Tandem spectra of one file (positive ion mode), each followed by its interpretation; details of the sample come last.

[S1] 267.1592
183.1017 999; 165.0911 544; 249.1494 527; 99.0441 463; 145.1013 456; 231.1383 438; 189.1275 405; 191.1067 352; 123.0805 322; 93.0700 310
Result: Ion formula C15H23O4+; adduct and structure open. Retention 6.9 min.

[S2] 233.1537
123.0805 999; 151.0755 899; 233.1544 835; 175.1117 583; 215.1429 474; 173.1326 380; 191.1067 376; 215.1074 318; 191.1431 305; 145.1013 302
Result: Ion formula C15H21O2+; adduct and structure open. Retention 6.9 min.

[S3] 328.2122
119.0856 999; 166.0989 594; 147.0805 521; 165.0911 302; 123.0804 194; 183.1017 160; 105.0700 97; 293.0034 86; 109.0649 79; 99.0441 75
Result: Ion formula C17H30NO5+; adduct and structure open. Retention 6.9 min.

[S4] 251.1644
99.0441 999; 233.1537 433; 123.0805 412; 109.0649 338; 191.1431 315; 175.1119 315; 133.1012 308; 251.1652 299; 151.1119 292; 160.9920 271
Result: Ion formula C15H23O3+; adduct and structure open. Retention 6.9 min.

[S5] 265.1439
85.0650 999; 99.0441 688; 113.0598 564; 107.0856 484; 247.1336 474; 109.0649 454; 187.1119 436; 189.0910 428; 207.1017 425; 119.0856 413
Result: Ion formula C15H21O4+; adduct and structure open. Retention 6.9 min.

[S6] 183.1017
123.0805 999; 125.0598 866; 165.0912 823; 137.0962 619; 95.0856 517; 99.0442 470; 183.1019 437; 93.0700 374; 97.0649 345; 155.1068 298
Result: Ion formula C10H15O3+; adduct and structure open. May be an in-source fragment of S1. Retention 6.9 min.

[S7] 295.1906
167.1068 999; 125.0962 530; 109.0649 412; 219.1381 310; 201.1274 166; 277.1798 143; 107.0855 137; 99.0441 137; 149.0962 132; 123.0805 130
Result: Ion formula C17H27O4+; adduct and structure open. Retention 6.9 min.

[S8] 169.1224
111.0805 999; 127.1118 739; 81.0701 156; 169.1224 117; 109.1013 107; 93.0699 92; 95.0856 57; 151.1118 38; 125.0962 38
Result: Ion formula C10H17O2+; adduct and structure open. Retention 6.9 min.

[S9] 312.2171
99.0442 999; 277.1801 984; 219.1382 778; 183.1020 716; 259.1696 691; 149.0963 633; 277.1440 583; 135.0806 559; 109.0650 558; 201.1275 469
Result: C17H30NO4+; most likely C17H26O4 as [M+NH4]+. No structure assigned. Retention 6.9 min.

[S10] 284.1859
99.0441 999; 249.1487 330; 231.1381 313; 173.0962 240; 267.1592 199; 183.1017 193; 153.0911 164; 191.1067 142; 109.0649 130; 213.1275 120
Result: C15H26NO4+; most likely C15H22O4 as [M+NH4]+. No structure assigned. Retention 6.9 min.

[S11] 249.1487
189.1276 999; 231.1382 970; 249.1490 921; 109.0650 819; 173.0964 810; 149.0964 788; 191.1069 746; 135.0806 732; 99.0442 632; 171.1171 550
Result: Ion formula C15H21O3+; adduct and structure open. Retention 6.9 min.

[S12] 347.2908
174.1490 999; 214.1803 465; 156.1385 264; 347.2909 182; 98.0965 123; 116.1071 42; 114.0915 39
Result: Ion formula C18H39N2O4+; adduct and structure open. Retention 6.9 min.

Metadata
Source given for the study: environmental samples
MS platform: Q Exactive
Study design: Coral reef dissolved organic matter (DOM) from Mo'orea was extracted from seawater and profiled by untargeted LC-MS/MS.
Method: Q Exactive LC-MS/MS, PPL extract
Setting: coral reef, Mo'orea
Material: seawater DOM (PPL extract)
Dataset: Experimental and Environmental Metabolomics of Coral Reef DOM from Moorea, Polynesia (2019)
